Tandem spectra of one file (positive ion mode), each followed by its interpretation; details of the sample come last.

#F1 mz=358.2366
Main peaks, >20% at m/z 358.2368 [C22H32NO3+ (precursor)]	340.2263 [C22H30NO2+]	189.1628 [C14H21+]	182.0803 [C9H12NO3+]	172.0596	154.0492 [C7H8NO3+]	140.0699 [C7H10NO2+]	133.1006 [C10H13+]	128.0699 [C6H10NO2+]	119.0851 [C9H11+]	105.0697 [C8H9+]	93.0697 [C7H9+]	91.0541 [C7H7+].
Other peaks, <20% at m/z 341.2292	213.1629 [C16H21+]	192.1009 [C11H14NO2+]	190.1658	187.1472 [C14H19+]	170.0803 [C8H12NO3+]	155.0525	149.1313 [C11H17+]	147.1161 [C11H15+]	145.1000 [C11H13+]	135.1158 [C10H15+]	131.0851 [C10H11+]	129.0719	126.0543 [C6H8NO2+]	123.0433 [C7H7O2+]	121.1006 [C9H13+]	117.0691 [C9H9+]	109.1010 [C8H13+]	107.0849 [C8H11+]	97.0281 [C5H5O2+]	95.0854 [C7H11+]	81.0699 [C6H9+]	79.0540 [C6H7+].
ID: Ion C22H32NO3+, likely [M+H]+ of C22H31NO3; structure open. Estimated probability 0.96. Observed at 13.9 min.

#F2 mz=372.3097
Main peaks, >20% at m/z 372.3101 [C21H42NO4+ (precursor)]	354.2998 [C21H40NO3+]	118.0858 [C5H12NO2+]	104.0703 [C4H10NO2+].
Other peaks, <20% at m/z 355.3032	341.2876	340.2840 [C20H38NO3+]	322.2741	121.1010	119.0889	116.0704	105.0735	97.1009 [C7H13+]	83.0855	69.0702.
ID: Ion formula C21H42NO4+; adduct and structure open. Likely class: Carboxylic acids and derivatives. Estimated probability 1.00. Observed at 14.2 min.

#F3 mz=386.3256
Main peaks, >20% at m/z 386.3271 [C22H44NO4+ (precursor)]	384.3108	368.3163 [C22H42NO3+]	104.0704 [C4H10NO2+]	90.0546 [C3H8NO2+].
Other peaks, <20% at m/z 369.3191	366.2990	306.2791 [C20H36NO+]	118.0864 [C5H12NO2+]	110.0600 [C6H8NO+]	97.1013 [C7H13+]	93.0692 [C7H9+]	83.0855 [C6H11+].
ID: Ion formula C22H44NO4+; adduct and structure open. Estimated probability 1.00. Observed at 14.2 min.

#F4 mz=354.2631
Main peaks, >20% at m/z 354.2636 [C20H36NO4+ (precursor)]	336.2532 [C20H34NO3+]	172.0599 [C7H10NO4+]	154.0491 [C7H8NO3+]	90.0547 [C3H8NO2+].
Other peaks, <20% at m/z 352.2851	352.2485	338.2112	337.2566	318.2426	187.1474	182.0806 [C9H12NO3+]	173.0633	155.0529	152.0698	140.0706 [C7H10NO2+]	140.0343 [C6H6NO3+]	128.0701 [C6H10NO2+]	126.0547 [C6H8NO2+]	119.0855	118.0857 [C5H12NO2+]	114.0544	113.0236 [C5H5O3+]	109.1014	105.0698	104.0703 [C4H10NO2+]	97.0283 [C5H5O2+]	95.0859 [C7H11+].
ID: Ion C20H36NO4+, likely [M+H]+ of C20H35NO4; structure open. Estimated probability 0.97. Observed at 14.1 min.

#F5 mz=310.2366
Main peaks, >20% at m/z 310.2372 [C18H32NO3+ (precursor)].
Other peaks, <20% at m/z 166.0857 [C9H12NO2+]	140.0699 [C7H10NO2+]	128.0698 [C6H10NO2+]	109.1013 [C8H13+]	95.0854 [C7H11+]	83.0854 [C6H11+].
ID: Level 3: C18H31NO3 | [M+H]+ | CCCCCCCCCCCC(=O)c1c(O)c(C)n(C)c1O or isomer Chain isomers are possible. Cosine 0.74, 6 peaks. Observed at 14.1 min.

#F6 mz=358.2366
Main peaks, >20% at m/z 358.2371 [C22H32NO3+ (precursor)]	340.2259 [C22H30NO2+]	189.1627 [C14H21+]	182.0804 [C9H12NO3+]	172.0594	154.0491 [C7H8NO3+]	140.0701 [C7H10NO2+]	128.0696 [C6H10NO2+]	119.0849 [C9H11+]	105.0692 [C8H9+]	93.0694 [C7H9+]	91.0537 [C7H7+].
Other peaks, <20% at m/z 341.2279	258.1476 [C16H20NO2+]	213.1630 [C16H21+]	192.1008 [C11H14NO2+]	187.1466 [C14H19+]	173.1316 [C13H17+]	170.0799 [C8H12NO3+]	166.0842	159.1154 [C12H15+]	147.1161 [C11H15+]	145.1000 [C11H13+]	135.1165 [C10H15+]	133.1003 [C10H13+]	131.0847 [C10H11+]	129.0716	126.0543 [C6H8NO2+]	121.1002 [C9H13+]	117.0688 [C9H9+]	109.1003 [C8H13+]	107.0851 [C8H11+]	97.0279 [C5H5O2+]	95.0849 [C7H11+]	81.0697 [C6H9+]	79.0542 [C6H7+].
ID: Ion C22H32NO3+, likely [M+H]+ of C22H31NO3; structure open. Estimated probability 0.96. Observed at 13.8 min.

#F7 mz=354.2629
Main peaks, >20% at m/z 354.2635 [C20H36NO4+ (precursor)]	352.2841	336.2531 [C20H34NO3+]	172.0598 [C7H10NO4+]	154.0492 [C7H8NO3+].
Other peaks, <20% at m/z 338.2115	337.2561	187.1470 [C14H19+]	182.0809 [C9H12NO3+]	173.0639	155.0524	152.0702 [C8H10NO2+]	140.0700 [C7H10NO2+]	140.0337 [C6H6NO3+]	128.0701 [C6H10NO2+]	126.0542 [C6H8NO2+]	118.0860 [C5H12NO2+]	113.0227 [C5H5O3+]	104.0701 [C4H10NO2+]	95.0855 [C7H11+]	90.0548 [C3H8NO2+].
ID: Ion C20H36NO4+, likely [M+H]+ of C20H35NO4; structure open. Estimated probability 0.96. Observed at 14.1 min.

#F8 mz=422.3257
Main peaks, >20% at m/z 422.3262 [C25H44NO4+ (precursor)]	118.0859 [C5H12NO2+].
Other peaks, <20% at m/z 420.3075	405.3173	404.3158 [C25H42NO3+]	391.3038	390.3005 [C24H40NO3+]	326.2117	187.1467	147.1163	140.0336 [C6H6NO3+]	135.1167	133.1013	126.0540	121.1007 [C9H13+]	119.0878	116.0703	114.0550 [C5H8NO2+]	109.1014	107.0850 [C8H11+]	104.0708	95.0855 [C7H11+]	93.0698 [C7H9+]	91.0538.
ID: Ion formula C25H44NO4+; adduct and structure open. Estimated probability 0.99. Observed at 14.0 min.

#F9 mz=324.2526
Main peaks, >20% at m/z 324.2523 [C19H34NO3+ (precursor)].
Other peaks, <20% at m/z 322.2365	166.0853 [C9H12NO2+]	154.0495 [C7H8NO3+]	152.0696 [C8H10NO2+]	140.0697 [C7H10NO2+]	128.0697 [C6H10NO2+]	126.0547 [C6H8NO2+]	114.0545 [C5H8NO2+]	112.0743	109.1009 [C8H13+]	95.0855 [C7H11+]	90.0550 [C3H8NO2+].
ID: Ion C19H34NO3+, likely [M+H]+ of C19H33NO3; structure open. Likely class: Pyrrolidines. Estimated probability 0.98. Observed at 13.8 min.
Candidates for C19H33NO3 [M+H]+, with the chance of each: 0.15 Melophlin O, CCC(C)CCCCCCCCC(O)=C1C(=O)C(C)N(C)C1=O; 0.12 Melophlin N, CC(C)CCCCCCCCCC(O)=C1C(=O)C(C)N(C)C1=O; 0.09 Melophlin C, CCCCCCCC(C)CCCC(O)=C1C(=O)C(C)N(C)C1=O; 0.06 melophlin B, CCCCCCCCC(C)CCC(O)=C1C(=O)C(C)N(C)C1=O; 0.58 none of these

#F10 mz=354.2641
Main peaks, >20% at m/z 354.2649 [C20H36NO4+ (precursor)]	352.2838	336.2530 [C20H34NO3+]	172.0598 [C7H10NO4+]	154.0494 [C7H8NO3+].
Other peaks, <20% at m/z 352.2472	337.2557	182.0811 [C9H12NO3+]	155.0534	152.0697 [C8H10NO2+]	140.0703 [C7H10NO2+]	140.0333 [C6H6NO3+]	128.0697 [C6H10NO2+]	126.0543 [C6H8NO2+]	118.0857 [C5H12NO2+]	114.0545 [C5H8NO2+]	104.0707 [C4H10NO2+]	95.0854 [C7H11+].
ID: Ion C20H36NO4+, likely [M+H]+ of C20H35NO4; structure open. Estimated probability 0.97. Observed at 14.0 min.

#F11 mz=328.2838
Main peaks, >20% at m/z 328.2845 [C19H38NO3+ (precursor)]	104.0706 [C4H10NO2+]	90.0549 [C3H8NO2+].
Other peaks, <20% at m/z 95.0850 [C7H11+].
ID: Ion formula C19H38NO3+; adduct and structure open. Likely class: Carboxylic acids and derivatives. Estimated probability 1.00. Observed at 13.7 min.
Candidates for C19H37NO3 [M+H]+, with the chance of each: 0.13 2-[hexadecanoyl(methyl)amino]acetic acid, CCCCCCCCCCCCCCCC(=O)N(C)CC(=O)O; 0.09 Ala-C16:0, CCCCCCCCCCCCCCCC(=O)NC(C)C(=O)O; 0.78 none of these

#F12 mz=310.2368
Main peaks, >20% at m/z 310.2373 [C18H32NO3+ (precursor)].
Other peaks, <20% at m/z 292.2267 [C18H30NO2+]	166.0857 [C9H12NO2+]	140.0699 [C7H10NO2+]	128.0700 [C6H10NO2+]	109.1008 [C8H13+]	95.0855 [C7H11+].
ID: [M+H]+ of C18H31NO3; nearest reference CCCCCCCCCCCC(=O)c1c(O)c(C)n(C)c1O, or a close isomer. Chain, branch and double-bond positions are not determined. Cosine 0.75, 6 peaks. Observed at 14.1 min.

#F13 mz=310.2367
Main peaks, >20% at m/z 310.2369 [C18H32NO3+ (precursor)].
Other peaks, <20% at m/z 166.0859 [C9H12NO2+]	154.0862 [C8H12NO2+]	140.0703 [C7H10NO2+]	138.0913 [C8H12NO+]	128.0701 [C6H10NO2+]	109.1011 [C8H13+]	95.0852 [C7H11+].
ID: Level 3: C18H31NO3 | [M+H]+ | Cc1c(O)c(C(=O)CCCCCCCCCCC)c(O)n1C or isomer The spectrum does not place double bonds or branches. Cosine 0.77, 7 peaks. Observed at 14.1 min.

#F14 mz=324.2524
Main peaks, >20% at m/z 324.2527 [C19H34NO3+ (precursor)].
Other peaks, <20% at m/z 322.2376	166.0858 [C9H12NO2+]	154.0859 [C8H12NO2+]	154.0498 [C7H8NO3+]	152.0706 [C8H10NO2+]	140.0704 [C7H10NO2+]	128.0704 [C6H10NO2+]	126.0547 [C6H8NO2+]	110.0595 [C6H8NO+]	109.1006 [C8H13+]	95.0854 [C7H11+]	81.0696 [C6H9+].
ID: Ion C19H34NO3+, likely [M+H]+ of C19H33NO3; structure open. Likely class: Pyrrolidines. Estimated probability 0.99. Observed at 13.7 min.
Candidates for C19H33NO3 [M+H]+, with the chance of each: 0.15 Melophlin O, CCC(C)CCCCCCCCC(O)=C1C(=O)C(C)N(C)C1=O; 0.12 Melophlin N, CC(C)CCCCCCCCCC(O)=C1C(=O)C(C)N(C)C1=O; 0.09 Melophlin C, CCCCCCCC(C)CCCC(O)=C1C(=O)C(C)N(C)C1=O; 0.06 melophlin B, CCCCCCCCC(C)CCC(O)=C1C(=O)C(C)N(C)C1=O; 0.58 none of these

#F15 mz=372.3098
Main peaks, >20% at m/z 372.3103 [C21H42NO4+ (precursor)]	354.3002 [C21H40NO3+]	118.0858 [C5H12NO2+]	104.0703 [C4H10NO2+].
Other peaks, <20% at m/z 355.3037	341.2885	340.2842 [C20H38NO3+]	322.2741	119.0893	116.0703	105.0730	97.1010 [C7H13+]	92.0703	83.0856.
ID: Ion formula C21H42NO4+; adduct and structure open. Estimated probability 1.00. Observed at 14.1 min.

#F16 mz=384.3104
Main peaks, >20% at m/z 384.3106 [C22H42NO4+ (precursor)]	366.3006 [C22H40NO3+]	118.0859 [C5H12NO2+]	104.0703 [C4H10NO2+].
Other peaks, <20% at m/z 368.3138	367.3028	352.2845 [C21H38NO3+]	326.2681	154.0481	128.0701	109.1006 [C8H13+]	105.0725	95.0849 [C7H11+]	81.0699.
ID: Ion formula C22H42NO4+; adduct and structure open. Estimated probability 0.99. Observed at 13.9 min.

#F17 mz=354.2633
Main peaks, >20% at m/z 354.2640 [C20H36NO4+ (precursor)]	352.2838	336.2523 [C20H34NO3+]	172.0594 [C7H10NO4+]	154.0490 [C7H8NO3+]	128.0701 [C6H10NO2+].
Other peaks, <20% at m/z 352.2477	337.2552	182.0803 [C9H12NO3+]	166.0859 [C9H12NO2+]	155.0533	152.0699 [C8H10NO2+]	140.0701 [C7H10NO2+]	140.0336 [C6H6NO3+]	126.0544 [C6H8NO2+]	118.0853 [C5H12NO2+]	114.0547 [C5H8NO2+]	104.0702 [C4H10NO2+].
ID: Ion C20H36NO4+, likely [M+H]+ of C20H35NO4; structure open. Estimated probability 0.97. Observed at 14.0 min.

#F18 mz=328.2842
Main peaks, >20% at m/z 328.2847 [C19H38NO3+ (precursor)]	90.0547 [C3H8NO2+].
Other peaks, <20% at m/z 326.2583	104.0701 [C4H10NO2+]	95.0857 [C7H11+].
ID: Ion formula C19H38NO3+; adduct and structure open. Likely class: Carboxylic acids and derivatives. Estimated probability 1.00. Observed at 13.7 min.
Candidates for C19H37NO3 [M+H]+, with the chance of each: 0.13 2-[hexadecanoyl(methyl)amino]acetic acid, CCCCCCCCCCCCCCCC(=O)N(C)CC(=O)O; 0.09 Ala-C16:0, CCCCCCCCCCCCCCCC(=O)NC(C)C(=O)O; 0.78 none of these

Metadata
Sample origin: Melophlus (sponge)
Sample metadata: setting: Guam; extract: dichloromethane-methanol (1:1); method: C18 reversed phase, positive ESI, Bruker ImpactII Qq-TOF; material: frozen sponge tissue
Study: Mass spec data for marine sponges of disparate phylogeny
Tags: Marine sponge, Natural products
